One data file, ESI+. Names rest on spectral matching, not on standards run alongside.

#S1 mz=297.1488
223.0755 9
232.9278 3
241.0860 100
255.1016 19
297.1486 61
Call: Composition C19H21O3+; not identified further. (p = 1.00). Eluted at 821 s.
Annotated peaks: m/z 223.0755 C15H11O2+ (C4H10O lost) | m/z 241.0860 C15H13O3+ (C4H8 lost) | m/z 255.1016 C16H15O3+ (C3H6 lost) | m/z 297.1486 C19H21O3+ precursor

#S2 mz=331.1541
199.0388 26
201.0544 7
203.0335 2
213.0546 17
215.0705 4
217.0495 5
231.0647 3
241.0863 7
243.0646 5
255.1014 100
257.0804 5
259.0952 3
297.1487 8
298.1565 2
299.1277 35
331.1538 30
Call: Composition C19H23O5+; not identified further. (p = 0.99). Eluted at 564 s.
Annotated peaks: m/z 199.0388 C12H7O3+ | m/z 201.0544 C12H9O3+ | m/z 213.0546 C13H9O3+ | m/z 215.0705 C13H11O3+ | m/z 217.0495 C12H9O4+ | m/z 241.0863 C15H13O3+ (C4H10O2 lost) | m/z 243.0646 C14H11O4+ (C5H12O lost) | m/z 255.1014 C16H15O3+ (C3H8O2 lost) | m/z 257.0804 C15H13O4+ (C4H10O lost) | m/z 299.1277 C18H19O4+ (CH4O lost) | m/z 331.1538 C19H23O5+ precursor

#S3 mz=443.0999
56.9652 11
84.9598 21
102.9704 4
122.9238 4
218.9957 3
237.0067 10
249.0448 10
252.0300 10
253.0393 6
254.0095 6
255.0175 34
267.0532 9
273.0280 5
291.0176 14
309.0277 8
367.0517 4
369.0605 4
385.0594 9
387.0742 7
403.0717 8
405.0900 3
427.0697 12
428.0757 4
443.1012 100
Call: No annotation. Eluted at 478 s.

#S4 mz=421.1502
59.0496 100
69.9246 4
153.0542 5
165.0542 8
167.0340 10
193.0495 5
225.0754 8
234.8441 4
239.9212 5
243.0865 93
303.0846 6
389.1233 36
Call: [M+H]+, C21H24O9, COC(=O)c1cc(OC)cc(OC)c1C(=O)c1coc(CC(C)OC)c(OC)c1=O, methyl 3,5-dimethoxy-2-[5-methoxy-6-(2-methoxypropyl)-4-oxopyran-3-carbonyl]benzoate [level 2]. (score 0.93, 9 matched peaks). Eluted at 370 s.
Annotated peaks: m/z 59.0496 C3H7O+ | m/z 153.0542 C8H9O3+ | m/z 165.0542 C9H9O3+ | m/z 167.0340 C8H7O4+ | m/z 193.0495 C10H9O4+ | m/z 225.0754 C11H13O5+ | m/z 243.0865 C11H15O6+ | m/z 389.1233 C20H21O8+ (CH4O lost)

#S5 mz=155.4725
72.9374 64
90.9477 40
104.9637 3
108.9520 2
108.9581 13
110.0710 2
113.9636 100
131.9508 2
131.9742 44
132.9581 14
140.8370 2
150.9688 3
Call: No annotation. Eluted at 641 s.

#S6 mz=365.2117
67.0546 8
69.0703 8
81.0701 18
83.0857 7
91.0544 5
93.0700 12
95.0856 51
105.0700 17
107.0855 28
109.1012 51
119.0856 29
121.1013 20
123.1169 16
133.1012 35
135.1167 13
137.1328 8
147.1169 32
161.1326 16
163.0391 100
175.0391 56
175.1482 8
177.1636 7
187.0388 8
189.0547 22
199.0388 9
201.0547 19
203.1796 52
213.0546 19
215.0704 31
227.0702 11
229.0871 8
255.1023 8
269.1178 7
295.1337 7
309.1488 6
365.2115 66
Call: C24H30O4, seen as [M+H-H2O]+. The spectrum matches 7-[(6-hydroxy-5,5,8a-trimethyl-2-methylidene-3,4,4a,6,7,8-hexahydro-1H-naphthalen-1-yl)methoxy]chromen-2-one, C=C1CCC2C(C)(C)C(O)CCC2(C)C1COc1ccc2ccc(=O)oc2c1 (MSI level 2). Belongs to Phenylpropanoids and polyketides / Coumarins and derivatives. Eluted at 795 s.
Annotated peaks: m/z 67.0546 C5H7+ | m/z 69.0703 C5H9+ | m/z 81.0701 C6H9+ | m/z 83.0857 C6H11+ | m/z 91.0544 C7H7+ | m/z 93.0700 C7H9+ | m/z 95.0856 C7H11+ | m/z 105.0700 C8H9+ | m/z 107.0855 C8H11+ | m/z 109.1012 C8H13+ | m/z 119.0856 C9H11+ | m/z 121.1013 C9H13+ | m/z 123.1169 C9H15+ | m/z 133.1012 C10H13+ | m/z 135.1167 C10H15+ | m/z 137.1328 C10H17+ | m/z 147.1169 C11H15+ | m/z 161.1326 C12H17+ | m/z 163.0391 C9H7O3+ (*Oc1ccc2ccc(=O)oc2c1) | m/z 175.0391 C10H7O3+ (*COc1ccc2ccc(=O)oc2c1) | m/z 175.1482 C13H19+ | m/z 177.1636 C13H21+ | m/z 187.0388 C11H7O3+ | m/z 189.0547 C11H9O3+ | m/z 199.0388 C12H7O3+ | m/z 201.0547 C12H9O3+ | m/z 203.1796 C15H23+ | m/z 213.0546 C13H9O3+ | m/z 215.0704 C13H11O3+ | m/z 227.0702 C14H11O3+ | m/z 255.1023 C16H15O3+ | m/z 269.1178 C17H17O3+ (C7H12 lost) | m/z 295.1337 C19H19O3+ (C5H10 lost) | m/z 309.1488 C20H21O3+ (C4H8 lost) | m/z 365.2115 C24H29O3+ precursor

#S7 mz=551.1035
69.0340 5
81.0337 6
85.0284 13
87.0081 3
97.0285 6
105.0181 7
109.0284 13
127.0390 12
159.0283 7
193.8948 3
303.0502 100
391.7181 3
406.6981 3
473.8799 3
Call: Putatively Quercetin 3-O-malonylglucoside (C24H22O15, [M+H]+): C1(COC(=O)CC(=O)O)OC(Oc2c(-c3ccc(O)c(O)c3)oc3cc(O)cc(O)c3c2=O)C(O)C(O)C1O A positional isomer or stereoisomer could give the same spectrum. Class: Phenylpropanoids and polyketides > Flavonoids. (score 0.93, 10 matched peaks). Eluted at 63 s.
Annotated peaks: m/z 69.0340 C4H5O+ | m/z 81.0337 C5H5O+ | m/z 85.0284 C4H5O2+ | m/z 87.0081 C3H3O3+ | m/z 97.0285 C5H5O2+ | m/z 105.0181 C3H5O4+ | m/z 109.0284 C6H5O2+ | m/z 127.0390 C6H7O3+ | m/z 159.0283 C6H7O5+ | m/z 303.0502 C15H11O7+

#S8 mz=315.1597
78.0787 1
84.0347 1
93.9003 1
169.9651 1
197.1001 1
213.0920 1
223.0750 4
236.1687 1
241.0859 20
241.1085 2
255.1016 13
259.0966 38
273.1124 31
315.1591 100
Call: Neutral formula C19H22O4 ([M+H]+); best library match 6-(1,1-dimethylallyl)-2-(1-hydroxy-1-methylethyl)-2,3-dihydro-7h-furo[3,2-g]chromen-7-one, SMILES C=CC(C)(C)c1cc2cc3c(cc2oc1=O)OC(C(C)(C)O)C3. Class: Phenylpropanoids and polyketides > Coumarins and derivatives. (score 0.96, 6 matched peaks). Eluted at 547 s.
Annotated peaks: m/z 213.0920 C14H13O2+ | m/z 241.0859 C15H13O3+ (C4H10O lost) | m/z 255.1016 C16H15O3+ (*C1Cc2cc3cc(C(C)(C)C=C)c(=O)oc3cc2O1) | m/z 259.0966 C15H15O4+ (C4H8 lost) | m/z 273.1124 C16H17O4+ (C3H6 lost) | m/z 315.1591 C19H23O4+ precursor

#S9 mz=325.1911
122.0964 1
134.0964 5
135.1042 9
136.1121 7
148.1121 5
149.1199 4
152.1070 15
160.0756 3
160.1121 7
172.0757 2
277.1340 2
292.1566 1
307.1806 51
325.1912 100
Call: Composition C20H25N2O2+; not identified further. Class: Macroline alkaloids. (p = 1.00). Eluted at 33 s.
Annotated peaks: m/z 134.0964 C9H12N+ | m/z 135.1042 C9H13N+• | m/z 136.1121 C9H14N+ | m/z 148.1121 C10H14N+ | m/z 152.1070 C9H14NO+ | m/z 160.0756 C10H10NO+ | m/z 160.1121 C11H14N+ | m/z 307.1806 C20H23N2O+ (H2O lost) | m/z 325.1912 C20H25N2O2+ precursor

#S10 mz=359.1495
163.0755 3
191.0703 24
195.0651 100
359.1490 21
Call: C20H22O6, seen as [M+H]+. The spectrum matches 3-(3,4-dimethoxyphenyl)-1-(2,4,6-trimethoxyphenyl)prop-2-en-1-one, COc1cc(OC)c(C(=O)C=Cc2ccc(OC)c(OC)c2)c(OC)c1 (MSI level 2). Class: Phenylpropanoids and polyketides > Linear 1,3-diarylpropanoids. Eluted at 493 s.
Annotated peaks: m/z 163.0755 C10H11O2+ (*C=Cc1ccc(OC)c(OC)c1) | m/z 191.0703 C11H11O3+ (*C(=O)C=Cc1ccc(OC)c(OC)c1) | m/z 195.0651 C10H11O4+ (*C(=O)c1c(OC)cc(OC)cc1OC) | m/z 359.1490 C20H23O6+ precursor

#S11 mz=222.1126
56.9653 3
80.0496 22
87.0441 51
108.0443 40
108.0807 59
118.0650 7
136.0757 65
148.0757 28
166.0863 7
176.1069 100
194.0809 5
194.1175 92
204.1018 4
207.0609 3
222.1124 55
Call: Composition C12H16NO3+; not identified further. (p = 0.99). Eluted at 179 s.
Annotated peaks: m/z 80.0496 C5H6N+ | m/z 87.0441 C4H7O2+ | m/z 108.0443 C6H6NO+ | m/z 108.0807 C7H10N+ | m/z 118.0650 C8H8N+ | m/z 136.0757 C8H10NO+ (C4H6O2 lost) | m/z 148.0757 C9H10NO+ (C3H6O2 lost) | m/z 166.0863 C9H12NO2+ (C3H4O lost) | m/z 176.1069 C11H14NO+ (CH2O2 lost) | m/z 194.0809 C10H12NO3+ (C2H4 lost) | m/z 194.1175 C11H16NO2+ (CO lost) | m/z 204.1018 C12H14NO2+ (H2O lost) | m/z 222.1124 C12H16NO3+ precursor

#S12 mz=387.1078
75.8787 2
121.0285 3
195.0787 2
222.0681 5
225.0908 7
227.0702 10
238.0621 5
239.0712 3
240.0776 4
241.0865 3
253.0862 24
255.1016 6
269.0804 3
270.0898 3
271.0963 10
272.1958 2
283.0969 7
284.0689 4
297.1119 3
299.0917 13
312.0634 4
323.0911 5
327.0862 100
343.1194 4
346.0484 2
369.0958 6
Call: [M+H]+, C20H18O8, COc1cc(C2=CC(=O)OC2CC(=O)O)c(OC)c(O)c1-c1ccc(O)cc1, 2-[3-[3-hydroxy-4-(4-hydroxyphenyl)-2,5-dimethoxyphenyl]-5-oxo-2H-furan-2-yl]acetic acid [level 2]. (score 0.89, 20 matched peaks). Eluted at 189 s.
Annotated peaks: m/z 121.0285 C7H5O2+ | m/z 225.0908 C15H13O2+ | m/z 227.0702 C14H11O3+ | m/z 239.0712 C15H11O3+ | m/z 241.0865 C15H13O3+ | m/z 253.0862 C16H13O3+ | m/z 255.1016 C16H15O3+ | m/z 269.0804 C16H13O4+ | m/z 271.0963 C16H15O4+ | m/z 283.0969 C17H15O4+ | m/z 297.1119 C18H17O4+ (C2H2O4 lost) | m/z 299.0917 C17H15O5+ (C3H4O3 lost) | m/z 323.0911 C19H15O5+ (CH2O2 + H2O lost) | m/z 327.0862 C18H15O6+ (*C1OC(=O)C=C1c1cc(OC)c(-c2ccc(O)cc2)c(O)c1OC) | m/z 369.0958 C20H17O7+ (H2O lost)

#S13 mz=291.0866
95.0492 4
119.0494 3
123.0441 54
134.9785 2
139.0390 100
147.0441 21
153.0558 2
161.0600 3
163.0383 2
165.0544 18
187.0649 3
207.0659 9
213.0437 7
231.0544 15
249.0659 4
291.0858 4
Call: C15H14O6, seen as [M+H]+. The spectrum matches epicatechin, Oc1cc(O)c2c(c1)OC(c1ccc(O)c(O)c1)C(O)C2 (MSI level 2). Could also be 3`,4,4`,5,7-Pentahydroxyflavan (Oc1cc(O)c2c(c1)OC(c1ccc(O)c(O)c1)CC2O). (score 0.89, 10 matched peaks). Eluted at 71 s.
Annotated peaks: m/z 95.0492 C6H7O+ | m/z 119.0494 C8H7O+ | m/z 123.0441 C7H7O2+ | m/z 139.0390 C7H7O3+ | m/z 147.0441 C9H7O2+ | m/z 161.0600 C10H9O2+ | m/z 163.0383 C9H7O3+ | m/z 165.0544 C9H9O3+ | m/z 207.0659 C11H11O4+ (C4H4O2 lost) | m/z 291.0858 C15H15O6+ precursor

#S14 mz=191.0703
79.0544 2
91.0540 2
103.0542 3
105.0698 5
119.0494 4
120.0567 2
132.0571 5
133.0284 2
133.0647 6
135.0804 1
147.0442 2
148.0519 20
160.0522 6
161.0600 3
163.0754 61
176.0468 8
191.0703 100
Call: Level 2: 3,4-Dimethoxycinnamic acid | C11H12O4 | [M+H-H2O]+ | COc1ccc(C=CC(=O)O)cc1OC. Class: Cinnamic acids and derivatives. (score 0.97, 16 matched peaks). Eluted at 143 s.
Annotated peaks: m/z 79.0544 C6H7+ | m/z 103.0542 C8H7+ (C3H4O3 lost) | m/z 105.0698 C8H9+ (C3H2O3 lost) | m/z 119.0494 C8H7O+ (C3H4O2 lost) | m/z 133.0284 C8H5O2+ (C3H6O lost) | m/z 133.0647 C9H9O+ (C2H2O2 lost) | m/z 135.0804 C9H11O+ (C2O2 lost) | m/z 147.0442 C9H7O2+ coumaroyl acylium | m/z 148.0519 C9H8O2+• | m/z 160.0522 C10H8O2+• | m/z 161.0600 C10H9O2+ (CH2O lost) | m/z 163.0754 C10H11O2+ (CO lost) | m/z 176.0468 C10H8O3+• | m/z 191.0703 C11H11O3+ precursor

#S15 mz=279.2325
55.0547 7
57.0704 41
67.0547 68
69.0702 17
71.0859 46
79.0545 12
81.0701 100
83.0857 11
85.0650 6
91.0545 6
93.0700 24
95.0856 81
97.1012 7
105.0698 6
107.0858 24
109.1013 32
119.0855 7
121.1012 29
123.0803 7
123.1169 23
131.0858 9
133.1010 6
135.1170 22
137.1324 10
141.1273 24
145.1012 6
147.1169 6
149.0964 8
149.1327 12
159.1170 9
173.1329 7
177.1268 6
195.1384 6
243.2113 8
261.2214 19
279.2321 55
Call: Composition C18H31O2+; not identified further. (p = 1.00). Eluted at 667 s.
Annotated peaks: m/z 55.0547 C4H7+ | m/z 57.0704 C4H9+ | m/z 67.0547 C5H7+ | m/z 69.0702 C5H9+ | m/z 71.0859 C5H11+ | m/z 79.0545 C6H7+ | m/z 81.0701 C6H9+ | m/z 83.0857 C6H11+ | m/z 85.0650 C5H9O+ | m/z 91.0545 C7H7+ | m/z 93.0700 C7H9+ | m/z 95.0856 C7H11+ | m/z 97.1012 C7H13+ | m/z 105.0698 C8H9+ | m/z 107.0858 C8H11+ | m/z 109.1013 C8H13+ | m/z 119.0855 C9H11+ | m/z 121.1012 C9H13+ | m/z 123.0803 C8H11O+ | m/z 123.1169 C9H15+ | m/z 131.0858 C10H11+ | m/z 133.1010 C10H13+ | m/z 135.1170 C10H15+ | m/z 137.1324 C10H17+ | m/z 141.1273 C9H17O+ | m/z 145.1012 C11H13+ | m/z 147.1169 C11H15+ | m/z 149.0964 C10H13O+ | m/z 149.1327 C11H17+ | m/z 177.1268 C12H17O+ | m/z 195.1384 C12H19O2+ (C6H12 lost) | m/z 243.2113 C18H27+ (2 H2O lost) | m/z 261.2214 C18H29O+ (H2O lost) | m/z 279.2321 C18H31O2+ precursor

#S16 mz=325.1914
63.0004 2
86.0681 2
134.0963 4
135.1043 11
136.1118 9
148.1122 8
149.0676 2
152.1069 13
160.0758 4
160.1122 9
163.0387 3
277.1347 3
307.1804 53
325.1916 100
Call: Composition C20H25N2O2+; not identified further. Class: Macroline alkaloids. (p = 1.00). Eluted at 64 s.
Annotated peaks: m/z 134.0963 C9H12N+ | m/z 135.1043 C9H13N+• | m/z 136.1118 C9H14N+ | m/z 148.1122 C10H14N+ | m/z 152.1069 C9H14NO+ | m/z 160.0758 C10H10NO+ | m/z 160.1122 C11H14N+ | m/z 307.1804 C20H23N2O+ (H2O lost) | m/z 325.1916 C20H25N2O2+ precursor

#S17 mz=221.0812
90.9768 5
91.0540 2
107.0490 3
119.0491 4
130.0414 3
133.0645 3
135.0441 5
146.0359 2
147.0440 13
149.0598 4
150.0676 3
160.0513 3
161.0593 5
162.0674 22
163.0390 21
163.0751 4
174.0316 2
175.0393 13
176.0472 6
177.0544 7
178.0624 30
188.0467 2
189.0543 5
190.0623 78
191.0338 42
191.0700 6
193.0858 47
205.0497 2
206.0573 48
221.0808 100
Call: Composition C12H13O4+; not identified further. Class: Cinnamic acids and derivatives. (p = 1.00). Eluted at 186 s.
Annotated peaks: m/z 107.0490 C7H7O+ | m/z 119.0491 C8H7O+ | m/z 135.0441 C8H7O2+ (C4H6O2 lost) | m/z 147.0440 C9H7O2+ (C3H6O2 lost) | m/z 149.0598 C9H9O2+ (C3H4O2 lost) | m/z 161.0593 C10H9O2+ (C2H4O2 lost) | m/z 162.0674 C10H10O2+• | m/z 163.0390 C9H7O3+ (C3H6O lost) | m/z 163.0751 C10H11O2+ (C2H2O2 lost) | m/z 175.0393 C10H7O3+ (C2H6O lost) | m/z 177.0544 C10H9O3+ (C2H4O lost) | m/z 178.0624 C10H10O3+• | m/z 189.0543 C11H9O3+ (CH4O lost) | m/z 190.0623 C11H10O3+• | m/z 191.0338 C10H7O4+ (C2H6 lost) | m/z 191.0700 C11H11O3+ (CH2O lost) | m/z 193.0858 C11H13O3+ (CO lost) | m/z 206.0573 C11H10O4+• | m/z 221.0808 C12H13O4+ precursor

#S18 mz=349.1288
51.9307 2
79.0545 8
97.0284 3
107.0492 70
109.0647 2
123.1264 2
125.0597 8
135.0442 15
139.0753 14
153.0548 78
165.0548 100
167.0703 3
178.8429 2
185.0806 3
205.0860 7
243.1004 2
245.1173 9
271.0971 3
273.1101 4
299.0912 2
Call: Ion C18H21O7+, likely [M+H]+ of C18H20O7; structure open. (p = 0.97). Eluted at 164 s.
Candidates, with the chance of each: COC1(C)C(O)C(=O)C(C)=C2Oc3c(C)c(O)cc(C)c3C(=O)OC21 as [M+H]+ (0.06) | Roseopurpurin A, COC1(C)C(O)C(O)=C(C)C(=O)C1Oc1c(C)c(O)cc(C)c1C(=O)O as [M+H-H2O]+ (0.05) | Roseopurpurin C, COC1(C)C(O)C(=O)C(C)=C2OC(=O)c3c(C)cc(O)c(C)c3OC21 as [M+H]+ (0.05) | not listed (0.84)
Annotated peaks: m/z 79.0545 C6H7+ | m/z 107.0492 C7H7O+ | m/z 125.0597 C7H9O2+ | m/z 135.0442 C8H7O2+ | m/z 139.0753 C8H11O2+ | m/z 153.0548 C8H9O3+ | m/z 165.0548 C9H9O3+ | m/z 205.0860 C12H13O3+ | m/z 245.1173 C15H17O3+

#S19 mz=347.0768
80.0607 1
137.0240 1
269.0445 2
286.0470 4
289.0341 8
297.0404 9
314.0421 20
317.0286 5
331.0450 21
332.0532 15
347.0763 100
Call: Level 3: C17H14O8 | [M+H]+ | Axillarin or isomer | c1(O)ccc(-c2oc3cc(O)c(OC)c(O)c3c(=O)c2OC)cc1O. Class: Flavonoids. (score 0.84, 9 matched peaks). Eluted at 257 s.
Annotated peaks: m/z 137.0240 C7H5O3+ | m/z 269.0445 C15H9O5+ (C2H6O3 lost) | m/z 286.0470 C15H10O6+• | m/z 289.0341 C14H9O7+ (C3H6O lost) | m/z 297.0404 C16H9O6+ (CH6O2 lost) | m/z 314.0421 C16H10O7+• | m/z 317.0286 C15H9O8+ (C2H6 lost) | m/z 331.0450 C16H11O8+ (CH4 lost) | m/z 332.0532 C16H12O8+• | m/z 347.0763 C17H15O8+ precursor

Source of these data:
Instrument: Q Exactive
Preparation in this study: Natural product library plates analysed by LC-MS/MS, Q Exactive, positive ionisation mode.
Material: natural product library plate
Method: Q Exactive, positive mode
Dataset: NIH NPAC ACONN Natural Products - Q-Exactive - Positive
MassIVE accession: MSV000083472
